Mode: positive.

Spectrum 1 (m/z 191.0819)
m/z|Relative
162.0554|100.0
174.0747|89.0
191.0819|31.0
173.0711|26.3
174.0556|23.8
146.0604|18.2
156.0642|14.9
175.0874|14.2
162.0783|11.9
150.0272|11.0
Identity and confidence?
Ion formula C10H11N2O2+; adduct and structure open. Eluted at 850 s. Energy setting: 40.
Peaks: 146.0604 C9H8NO+; 162.0554 C9H8NO2+; 162.0783 C9H10N2O+•; 173.0711 C10H9N2O+; 174.0556 C10H8NO2+; 191.0819 C10H11N2O2+ precursor

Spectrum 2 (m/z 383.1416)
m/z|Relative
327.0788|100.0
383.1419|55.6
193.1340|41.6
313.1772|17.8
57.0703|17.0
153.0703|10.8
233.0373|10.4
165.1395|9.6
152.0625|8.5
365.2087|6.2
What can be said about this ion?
Ion C22H24O4P+, likely [M+H]+ of C22H23O4P; structure open. Eluted at 1152 s. Energy setting: 40.
Ranked candidates for C22H23O4P [M+H]+: (2-tert-butylphenyl) diphenyl phosphate, CC(C)(C)c1ccccc1OP(=O)(Oc1ccccc1)Oc1ccccc1 31%; (4-tert-butylphenyl) diphenyl phosphate, CC(C)(C)c1ccc(OP(=O)(Oc2ccccc2)Oc2ccccc2)cc1 22%; none of these 47%
Peaks: 57.0703 C4H9+; 153.0703 C12H9+; 233.0373 C12H10O3P+; 327.0788 C18H16O4P+; 383.1419 C22H24O4P+ precursor

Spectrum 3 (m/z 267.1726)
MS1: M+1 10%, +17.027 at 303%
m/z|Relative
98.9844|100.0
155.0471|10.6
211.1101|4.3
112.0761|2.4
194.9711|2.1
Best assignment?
Best structure, with high confidence: Tributyl phosphate, CCCCOP(=O)(OCCCC)OCCCC (C12H27O4P, [M+H]+). Class: Organic phosphoric acids and derivatives. Eluted at 1145 s. Energy setting: 40.
Ranked candidates for C12H27O4P [M+H]+: Tributyl phosphate, CCCCOP(=O)(OCCCC)OCCCC 92%; none of these 8%
Peaks: 98.9844 H4O4P+; 155.0471 C4H12O4P+; 211.1101 C8H20O4P+ from *OP(=O)(OCCCC)OCCCC

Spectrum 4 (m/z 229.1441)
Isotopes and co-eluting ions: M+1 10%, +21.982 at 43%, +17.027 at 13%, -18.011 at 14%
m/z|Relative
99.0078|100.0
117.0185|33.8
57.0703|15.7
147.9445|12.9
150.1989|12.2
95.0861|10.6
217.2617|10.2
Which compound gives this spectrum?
Ion C12H21O4+, likely [M+H]+ of C12H20O4; structure open. Class: Fatty Acyls. Eluted at 946 s. Energy setting: 40.
Ranked candidates for C12H20O4 [M+H]+: bis(2-methylpropyl) (E)-but-2-enedioate, CC(C)COC(=O)C=CC(=O)OCC(C)C 30%; Dibutyl maleate, CCCCOC(=O)C=CC(=O)OCCCC 29%; bis(2-methylpropyl) 2-methylidenepropanedioate, C=C(C(=O)OCC(C)C)C(=O)OCC(C)C 5%; none of these 36%
Peaks: 57.0703 C4H9+; 95.0861 C7H11+; 99.0078 C4H3O3+; 117.0185 C4H5O4+

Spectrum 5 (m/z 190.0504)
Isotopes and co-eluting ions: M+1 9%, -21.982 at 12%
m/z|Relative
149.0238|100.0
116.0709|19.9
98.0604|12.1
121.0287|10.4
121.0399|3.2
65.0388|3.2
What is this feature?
Tentative composition C10H8NO3+. Eluted at 1225 s. Energy setting: 40.
Peaks: 121.0287 C7H5O2+; 149.0238 C8H5O3+

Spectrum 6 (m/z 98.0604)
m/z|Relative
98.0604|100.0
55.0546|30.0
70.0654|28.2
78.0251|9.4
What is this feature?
Ion formula C5H8NO+; adduct and structure open. Eluted at 1156 s. Energy setting: 40.
Ranked candidates: 3-prop-2-enylaziridin-2-one, C=CCC1NC1=O as [M+H]+ 28%; 1-azabicyclo[3.1.0]hexan-2-one, O=C1CCC2CN12 as [M+H]+ 6%; 5-(hydroxymethyl)pyrrolidin-2-one, O=C1CCC(CO)N1 as [M+H-H2O]+ 5%; none of these 61%
Peaks: 55.0546 C4H7+; 70.0654 C4H8N+; 98.0604 C5H8NO+ precursor

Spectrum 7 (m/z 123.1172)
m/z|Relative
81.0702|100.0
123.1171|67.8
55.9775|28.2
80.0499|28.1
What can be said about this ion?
Ion formula C9H15+; adduct and structure open. Eluted at 1213 s. Energy setting: 40.
Peaks: 81.0702 C6H9+; 123.1171 C9H15+ precursor

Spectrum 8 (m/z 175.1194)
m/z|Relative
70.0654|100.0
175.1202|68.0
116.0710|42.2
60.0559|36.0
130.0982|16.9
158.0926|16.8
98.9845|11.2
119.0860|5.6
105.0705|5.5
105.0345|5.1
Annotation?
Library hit: Arginine; C6H14N4O2; [M+H]+; N=C(N)NCCCC(N)C(=O)O. (Organic acids and derivatives / Carboxylic acids and derivatives). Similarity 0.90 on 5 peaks. Eluted at 954 s. Energy setting: 40.
Peaks: 70.0654 C4H8N+; 116.0710 C5H10NO2+ from *CCCC(N)C(=O)O; 130.0982 C5H12N3O+; 158.0926 C6H12N3O2+; 175.1202 C6H15N4O2+ precursor

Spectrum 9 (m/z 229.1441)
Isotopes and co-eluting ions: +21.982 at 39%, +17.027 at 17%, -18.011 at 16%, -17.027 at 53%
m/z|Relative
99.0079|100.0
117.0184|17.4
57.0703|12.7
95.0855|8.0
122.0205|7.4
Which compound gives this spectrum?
Ion C12H21O4+, likely [M+H]+ of C12H20O4; structure open. Class: Fatty Acyls. Eluted at 913 s. Energy setting: 40.
Ranked candidates for C12H20O4 [M+H]+: bis(2-methylpropyl) (E)-but-2-enedioate, CC(C)COC(=O)C=CC(=O)OCC(C)C 30%; Dibutyl maleate, CCCCOC(=O)C=CC(=O)OCCCC 29%; bis(2-methylpropyl) 2-methylidenepropanedioate, C=C(C(=O)OCC(C)C)C(=O)OCC(C)C 5%; none of these 36%
Peaks: 57.0703 C4H9+; 95.0855 C7H11+; 99.0079 C4H3O3+; 117.0184 C4H5O4+

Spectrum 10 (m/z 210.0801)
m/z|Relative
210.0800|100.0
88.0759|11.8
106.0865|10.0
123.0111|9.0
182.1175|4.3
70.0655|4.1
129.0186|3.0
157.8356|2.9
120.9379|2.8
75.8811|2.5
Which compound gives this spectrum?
Ion formula C7H16NO4S+; adduct and structure open. Eluted at 890 s. Energy setting: 40.
Ranked candidates: 3-[bis(2-hydroxyethyl)amino]propane-1-sulfonic acid, O=S(=O)(O)CCCN(CCO)CCO as [M+H-H2O]+ 19%; 3[N-Morpholino]propane sulfonic acid, O=S(=O)(O)CCCN1CCOCC1 as [M+H]+ 4%; none of these 77%
Peaks: 70.0655 C4H8N+; 88.0759 C4H10NO+; 106.0865 C4H12NO2+; 123.0111 C3H7O3S+; 210.0800 C7H16NO4S+ precursor

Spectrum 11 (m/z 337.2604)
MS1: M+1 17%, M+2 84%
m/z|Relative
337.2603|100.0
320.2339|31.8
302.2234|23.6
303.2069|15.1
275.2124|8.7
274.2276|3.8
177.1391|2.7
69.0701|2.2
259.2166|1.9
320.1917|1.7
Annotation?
Tentative composition C18H33N4O2+. Eluted at 1157 s. Energy setting: 40.
Peaks: 69.0701 C5H9+; 177.1391 C11H17N2+; 274.2276 C17H28N3+; 275.2124 C17H27N2O+; 302.2234 C18H28N3O+; 320.2339 C18H30N3O2+; 337.2603 C18H33N4O2+ precursor

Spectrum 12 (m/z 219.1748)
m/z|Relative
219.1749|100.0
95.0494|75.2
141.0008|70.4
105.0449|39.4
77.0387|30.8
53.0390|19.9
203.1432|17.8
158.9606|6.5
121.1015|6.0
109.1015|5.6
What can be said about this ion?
Ion formula C15H23O+; adduct and structure open. Eluted at 1159 s. Energy setting: 40.
Ranked candidates for C15H24O2 [M+H-H2O]+: 3,5-Di-tert-butyl-4-hydroxybenzyl alcohol, CC(C)(C)c1cc(CO)cc(C(C)(C)C)c1O 30%; none of these 70%
Peaks: 53.0390 C4H5+; 77.0387 C6H5+; 95.0494 C6H7O+; 109.1015 C8H13+; 121.1015 C9H13+; 203.1432 C14H19O+; 219.1749 C15H23O+ precursor

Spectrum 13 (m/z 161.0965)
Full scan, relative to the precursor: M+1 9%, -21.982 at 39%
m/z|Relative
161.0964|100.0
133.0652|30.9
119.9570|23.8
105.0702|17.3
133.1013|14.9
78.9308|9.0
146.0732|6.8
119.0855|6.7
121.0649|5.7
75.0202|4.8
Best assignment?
Ion formula C11H13O+; adduct and structure open. May be an in-source fragment. Eluted at 939 s. Energy setting: 40.
Peaks: 105.0702 C8H9+; 119.0855 C9H11+; 121.0649 C8H9O+; 133.0652 C9H9O+; 133.1013 C10H13+; 146.0732 C10H10O+•; 161.0964 C11H13O+ precursor

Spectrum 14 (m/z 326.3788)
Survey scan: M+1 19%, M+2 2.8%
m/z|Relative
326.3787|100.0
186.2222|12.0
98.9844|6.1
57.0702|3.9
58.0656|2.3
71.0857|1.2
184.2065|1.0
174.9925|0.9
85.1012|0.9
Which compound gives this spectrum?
[M]+ of C22H48N: Didecyl-dimethylammonium, CCCCCCCCCC[N+](C)(C)CCCCCCCCCC, or an isomer much like it. Class: Organonitrogen compounds. Eluted at 1208 s. Energy setting: 40.
Ranked candidates for C22H48N [M]+: Didecyl-dimethylammonium, CCCCCCCCCC[N+](C)(C)CCCCCCCCCC 96%; none of these 4%
Peaks: 57.0702 C4H9+; 58.0656 C3H8N+; 71.0857 C5H11+; 85.1012 C6H13+; 184.2065 C12H26N+; 186.2222 C12H28N+; 326.3787 C22H48N+ precursor

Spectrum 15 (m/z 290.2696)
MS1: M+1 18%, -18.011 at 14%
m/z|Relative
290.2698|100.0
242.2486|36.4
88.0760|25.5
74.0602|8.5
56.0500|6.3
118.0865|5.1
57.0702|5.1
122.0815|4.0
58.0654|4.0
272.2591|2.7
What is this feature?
Ion C16H36NO3+, likely [M+H]+ of C16H35NO3; structure open. Class: Organonitrogen compounds. Eluted at 1155 s. Energy setting: 40.
Ranked candidates for C16H35NO3 [M+H]+: N,N-bis(2-hydroxyethyl)dodecan-1-amine oxide, CCCCCCCCCCCC[N+]([O-])(CCO)CCO 49%; none of these 51%
Peaks: 56.0500 C3H6N+; 57.0702 C4H9+; 58.0654 C3H8N+; 74.0602 C3H8NO+; 88.0760 C4H10NO+; 118.0865 C5H12NO2+; 122.0815 C4H12NO3+; 242.2486 C15H32NO+; 272.2591 C16H34NO2+; 290.2698 C16H36NO3+ precursor

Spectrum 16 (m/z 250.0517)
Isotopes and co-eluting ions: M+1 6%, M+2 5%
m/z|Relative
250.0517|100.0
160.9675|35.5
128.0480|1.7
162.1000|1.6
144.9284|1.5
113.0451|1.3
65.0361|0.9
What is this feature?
Ion formula C7H17KNO4S+; adduct and structure open. This ion alone may not settle the call. Eluted at 996 s. Energy setting: 40.
Peaks: 128.0480 C4H11KNO+; 160.9675 C3H6KO3S+; 250.0517 C7H17KNO4S+ precursor

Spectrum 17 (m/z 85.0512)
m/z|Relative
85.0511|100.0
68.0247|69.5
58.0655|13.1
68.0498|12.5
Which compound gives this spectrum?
Ion C2H5N4+, likely [M+H]+ of C2H4N4; structure open. Eluted at 1196 s. Energy setting: 40.
Ranked candidates for C2H4N4 [M+H]+: Cyanoguanidine, N#CNC(=N)N 16%; Amitrole, Nc1ncn[nH]1 4%; none of these 80%

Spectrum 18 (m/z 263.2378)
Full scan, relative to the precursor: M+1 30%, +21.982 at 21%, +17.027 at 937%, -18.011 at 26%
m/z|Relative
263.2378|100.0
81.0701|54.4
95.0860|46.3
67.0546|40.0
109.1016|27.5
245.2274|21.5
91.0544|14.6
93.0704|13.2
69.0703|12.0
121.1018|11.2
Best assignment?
Ion formula C18H31O+; adduct and structure open. Class: Fatty Acyls. Eluted at 1153 s. Energy setting: 40.
Peaks: 67.0546 C5H7+; 69.0703 C5H9+; 81.0701 C6H9+; 91.0544 C7H7+; 93.0704 C7H9+; 95.0860 C7H11+; 109.1016 C8H13+; 121.1018 C9H13+; 245.2274 C18H29+; 263.2378 C18H31O+ precursor

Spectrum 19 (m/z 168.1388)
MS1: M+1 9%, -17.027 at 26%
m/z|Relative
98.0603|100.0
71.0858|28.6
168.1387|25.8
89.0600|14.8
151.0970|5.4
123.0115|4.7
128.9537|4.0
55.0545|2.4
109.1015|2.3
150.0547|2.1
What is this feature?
Ion formula C10H18NO+; adduct and structure open. Eluted at 1157 s. Energy setting: 40.
Ranked candidates: N-(2-methylbutyl)-4-oxopentanamide, CCC(C)CNC(=O)CCC(C)=O as [M+H-H2O]+ 24%; C#CCCC(=O)NCC(C)CC as [M+H]+ (in silico) 4%; none of these 72%
Peaks: 71.0858 C5H11+; 98.0603 C5H8NO+; 168.1387 C10H18NO+ precursor

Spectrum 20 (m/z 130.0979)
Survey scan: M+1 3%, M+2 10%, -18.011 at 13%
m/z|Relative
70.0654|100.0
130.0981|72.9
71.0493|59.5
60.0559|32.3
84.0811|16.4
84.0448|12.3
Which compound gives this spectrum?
Ion formula C5H12N3O+; adduct and structure open. May be an in-source fragment. Eluted at 845 s. Energy setting: 40.
Peaks: 70.0654 C4H8N+; 71.0493 C4H7O+; 84.0448 C4H6NO+; 130.0981 C5H12N3O+ precursor

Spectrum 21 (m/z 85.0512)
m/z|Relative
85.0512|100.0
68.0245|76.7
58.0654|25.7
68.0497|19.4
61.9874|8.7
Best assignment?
Ion C2H5N4+, likely [M+H]+ of C2H4N4; structure open. Eluted at 1172 s. Energy setting: 40.
Ranked candidates for C2H4N4 [M+H]+: Cyanoguanidine, N#CNC(=N)N 16%; Amitrole, Nc1ncn[nH]1 4%; none of these 80%

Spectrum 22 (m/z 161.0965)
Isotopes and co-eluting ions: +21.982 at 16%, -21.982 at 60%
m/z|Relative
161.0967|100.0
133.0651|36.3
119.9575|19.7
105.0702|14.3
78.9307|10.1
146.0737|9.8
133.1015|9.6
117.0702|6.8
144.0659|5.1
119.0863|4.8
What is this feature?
Ion formula C11H13O+; adduct and structure open. May be an in-source fragment. Eluted at 1072 s. Energy setting: 40.
Peaks: 105.0702 C8H9+; 117.0702 C9H9+; 119.0863 C9H11+; 133.0651 C9H9O+; 133.1015 C10H13+; 146.0737 C10H10O+•; 161.0967 C11H13O+ precursor

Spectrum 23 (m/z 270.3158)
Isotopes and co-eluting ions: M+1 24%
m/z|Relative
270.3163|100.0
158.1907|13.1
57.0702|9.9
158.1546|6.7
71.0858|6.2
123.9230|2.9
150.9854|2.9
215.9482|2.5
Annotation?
Ion formula C18H40N+; adduct and structure open. Class: Organonitrogen compounds. Eluted at 1232 s. Energy setting: 40.
Peaks: 57.0702 C4H9+; 71.0858 C5H11+; 158.1907 C10H24N+; 270.3163 C18H40N+ precursor

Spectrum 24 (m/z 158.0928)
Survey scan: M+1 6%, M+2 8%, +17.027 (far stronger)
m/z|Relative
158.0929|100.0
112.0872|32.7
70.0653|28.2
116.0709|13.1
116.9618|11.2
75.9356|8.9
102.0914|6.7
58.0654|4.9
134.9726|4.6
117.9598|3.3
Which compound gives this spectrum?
Ion formula C6H12N3O2+; adduct and structure open. Class: Carboxylic acids and derivatives. Eluted at 848 s. Energy setting: 40.
Peaks: 58.0654 C3H8N+; 70.0653 C4H8N+; 102.0914 C5H12NO+; 112.0872 C5H10N3+; 116.0709 C5H10NO2+; 158.0929 C6H12N3O2+ precursor

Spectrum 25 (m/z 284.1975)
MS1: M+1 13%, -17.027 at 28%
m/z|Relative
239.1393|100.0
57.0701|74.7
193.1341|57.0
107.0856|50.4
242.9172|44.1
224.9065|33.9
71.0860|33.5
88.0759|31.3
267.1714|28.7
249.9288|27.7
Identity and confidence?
Tentative composition C14H26N3O3+. Eluted at 1152 s. Energy setting: 40.
Peaks: 57.0701 C4H9+; 71.0860 C5H11+; 88.0759 C4H10NO+; 107.0856 C8H11+; 193.1341 C11H17N2O+; 239.1393 C12H19N2O3+; 267.1714 C14H23N2O3+

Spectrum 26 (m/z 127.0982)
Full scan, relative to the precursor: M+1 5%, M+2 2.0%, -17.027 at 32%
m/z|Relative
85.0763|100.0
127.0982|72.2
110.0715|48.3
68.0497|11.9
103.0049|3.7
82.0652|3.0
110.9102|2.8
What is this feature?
Ion C5H11N4+, likely [M+H]+ of C5H10N4; structure open. Class: Organonitrogen compounds. Eluted at 845 s. Energy setting: 40.
Ranked candidates for C5H10N4 [M+H]+: 2-(3-cyanopropyl)guanidine, N#CCCCN=C(N)N 49%; 5,6-dihydro-1H-pyridazine-2-carboximidamide, N=C(N)N1C=CCCN1 4%; none of these 47%
Peaks: 68.0497 C4H6N+; 85.0763 C4H9N2+; 110.0715 C5H8N3+; 127.0982 C5H11N4+ precursor

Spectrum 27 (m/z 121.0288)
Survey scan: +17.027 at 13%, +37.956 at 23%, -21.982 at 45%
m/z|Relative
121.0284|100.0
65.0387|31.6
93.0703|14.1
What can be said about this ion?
Ion formula C7H5O2+; adduct and structure open. May be an in-source fragment. Eluted at 1223 s. Energy setting: 40.
Peaks: 65.0387 C5H5+; 121.0284 C7H5O2+ precursor

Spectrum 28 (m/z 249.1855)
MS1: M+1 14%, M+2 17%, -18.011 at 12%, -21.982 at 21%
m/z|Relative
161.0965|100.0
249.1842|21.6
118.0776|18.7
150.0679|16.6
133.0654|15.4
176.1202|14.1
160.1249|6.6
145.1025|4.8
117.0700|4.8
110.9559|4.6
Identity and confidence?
Ion formula C16H25O2+; adduct and structure open. Class: Organooxygen compounds. Eluted at 1176 s. Energy setting: 40.
Peaks: 117.0700 C9H9+; 118.0776 C9H10+•; 133.0654 C9H9O+; 145.1025 C11H13+; 150.0679 C9H10O2+•; 161.0965 C11H13O+; 176.1202 C12H16O+•; 249.1842 C16H25O2+ precursor

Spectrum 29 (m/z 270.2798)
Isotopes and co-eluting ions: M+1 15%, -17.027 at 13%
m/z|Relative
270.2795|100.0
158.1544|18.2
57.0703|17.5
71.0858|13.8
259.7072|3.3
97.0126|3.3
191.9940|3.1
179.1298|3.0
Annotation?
Ion C17H36NO+, likely [M+H]+ of C17H35NO; structure open. Eluted at 1152 s. Energy setting: 40.
Ranked candidates for C17H35NO [M+H]+: N,N-bis(2-ethylhexyl)formamide, CCCCC(CC)CN(C=O)CC(CC)CCCC 28%; N,N-dioctylformamide, CCCCCCCCN(C=O)CCCCCCCC 6%; N-octylnonanamide, CCCCCCCCNC(=O)CCCCCCCC 4%; none of these 62%
Peaks: 57.0703 C4H9+; 71.0858 C5H11+; 158.1544 C9H20NO+; 270.2795 C17H36NO+ precursor

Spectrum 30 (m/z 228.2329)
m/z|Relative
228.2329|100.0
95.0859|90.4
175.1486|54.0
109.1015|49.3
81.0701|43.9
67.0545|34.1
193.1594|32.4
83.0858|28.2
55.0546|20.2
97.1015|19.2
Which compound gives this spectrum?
Ion formula C14H30NO+; adduct and structure open. Eluted at 1152 s. Energy setting: 40.
Peaks: 55.0546 C4H7+; 67.0545 C5H7+; 81.0701 C6H9+; 83.0858 C6H11+; 95.0859 C7H11+; 97.1015 C7H13+; 109.1015 C8H13+; 228.2329 C14H30NO+ precursor

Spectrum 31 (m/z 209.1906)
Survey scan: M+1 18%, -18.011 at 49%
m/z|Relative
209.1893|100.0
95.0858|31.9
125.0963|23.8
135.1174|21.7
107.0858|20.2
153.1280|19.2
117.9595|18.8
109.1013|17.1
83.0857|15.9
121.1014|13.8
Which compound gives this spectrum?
Ion formula C14H25O+; adduct and structure open. Eluted at 1210 s. Energy setting: 40.
Peaks: 83.0857 C6H11+; 95.0858 C7H11+; 107.0858 C8H11+; 109.1013 C8H13+; 121.1014 C9H13+; 125.0963 C8H13O+; 135.1174 C10H15+; 153.1280 C10H17O+; 209.1893 C14H25O+ precursor

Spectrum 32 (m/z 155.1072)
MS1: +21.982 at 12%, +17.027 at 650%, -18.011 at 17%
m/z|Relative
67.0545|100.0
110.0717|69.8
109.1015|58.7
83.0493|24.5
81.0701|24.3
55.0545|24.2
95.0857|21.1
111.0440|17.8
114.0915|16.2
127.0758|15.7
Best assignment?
Ion formula C9H15O2+; adduct and structure open. Eluted at 944 s. Energy setting: 40.
Peaks: 55.0545 C4H7+; 67.0545 C5H7+; 81.0701 C6H9+; 83.0493 C5H7O+; 95.0857 C7H11+; 109.1015 C8H13+; 111.0440 C6H7O2+; 127.0758 C7H11O2+

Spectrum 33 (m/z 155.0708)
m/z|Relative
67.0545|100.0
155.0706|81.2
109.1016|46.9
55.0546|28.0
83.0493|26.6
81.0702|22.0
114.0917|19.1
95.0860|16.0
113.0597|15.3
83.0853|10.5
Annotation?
Ion formula C8H11O3+; adduct and structure open. May be an in-source fragment. Eluted at 1174 s. Energy setting: 40.
Peaks: 55.0546 C4H7+; 67.0545 C5H7+; 81.0702 C6H9+; 83.0493 C5H7O+; 83.0853 C6H11+; 113.0597 C6H9O2+; 155.0706 C8H11O3+ precursor

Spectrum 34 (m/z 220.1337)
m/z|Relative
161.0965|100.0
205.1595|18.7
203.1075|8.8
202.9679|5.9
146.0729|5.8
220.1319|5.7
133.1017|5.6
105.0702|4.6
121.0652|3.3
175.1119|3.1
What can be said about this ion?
Ion formula C13H18NO2+; adduct and structure open. Eluted at 1156 s. Energy setting: 40.
Peaks: 105.0702 C8H9+; 133.1017 C10H13+; 161.0965 C11H13O+; 203.1075 C13H15O2+; 220.1319 C13H18NO2+ precursor

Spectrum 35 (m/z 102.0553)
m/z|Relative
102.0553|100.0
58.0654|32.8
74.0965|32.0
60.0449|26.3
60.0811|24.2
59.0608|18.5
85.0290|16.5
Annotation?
Ion formula C4H8NO2+; adduct and structure open. Eluted at 903 s. Energy setting: 40.
Peaks: 58.0654 C3H8N+; 60.0449 C2H6NO+; 85.0290 C4H5O2+; 102.0553 C4H8NO2+ precursor

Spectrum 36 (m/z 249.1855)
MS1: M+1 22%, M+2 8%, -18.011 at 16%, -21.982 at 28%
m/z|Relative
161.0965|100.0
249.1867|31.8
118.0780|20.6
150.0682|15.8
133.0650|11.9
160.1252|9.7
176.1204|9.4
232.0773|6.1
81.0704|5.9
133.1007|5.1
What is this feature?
Ion formula C16H25O2+; adduct and structure open. Eluted at 1154 s. Energy setting: 40.
Peaks: 81.0704 C6H9+; 118.0780 C9H10+•; 133.0650 C9H9O+; 133.1007 C10H13+; 150.0682 C9H10O2+•; 161.0965 C11H13O+; 249.1867 C16H25O2+ precursor

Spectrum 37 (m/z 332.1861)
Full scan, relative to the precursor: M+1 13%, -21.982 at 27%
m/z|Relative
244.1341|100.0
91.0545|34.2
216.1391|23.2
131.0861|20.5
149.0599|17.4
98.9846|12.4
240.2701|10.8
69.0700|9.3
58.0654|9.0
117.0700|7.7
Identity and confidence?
Ion formula C19H26NO4+; adduct and structure open. Eluted at 1198 s. Energy setting: 40.
Peaks: 58.0654 C3H8N+; 69.0700 C5H9+; 91.0545 C7H7+; 117.0700 C9H9+; 131.0861 C10H11+; 149.0599 C9H9O2+; 216.1391 C14H18NO+; 244.1341 C15H18NO2+

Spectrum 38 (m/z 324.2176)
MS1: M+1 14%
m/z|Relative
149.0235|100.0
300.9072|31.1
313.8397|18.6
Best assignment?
Ion formula C18H30NO4+; adduct and structure open. Class: Benzene and substituted derivatives. Eluted at 1155 s. Energy setting: 40.
Peaks: 149.0235 C8H5O3+

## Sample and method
Instrument: Thermo Q Exactive HF-X Orbitrap
Run type: pooled QC
Method: positive ion data-dependent MS/MS
This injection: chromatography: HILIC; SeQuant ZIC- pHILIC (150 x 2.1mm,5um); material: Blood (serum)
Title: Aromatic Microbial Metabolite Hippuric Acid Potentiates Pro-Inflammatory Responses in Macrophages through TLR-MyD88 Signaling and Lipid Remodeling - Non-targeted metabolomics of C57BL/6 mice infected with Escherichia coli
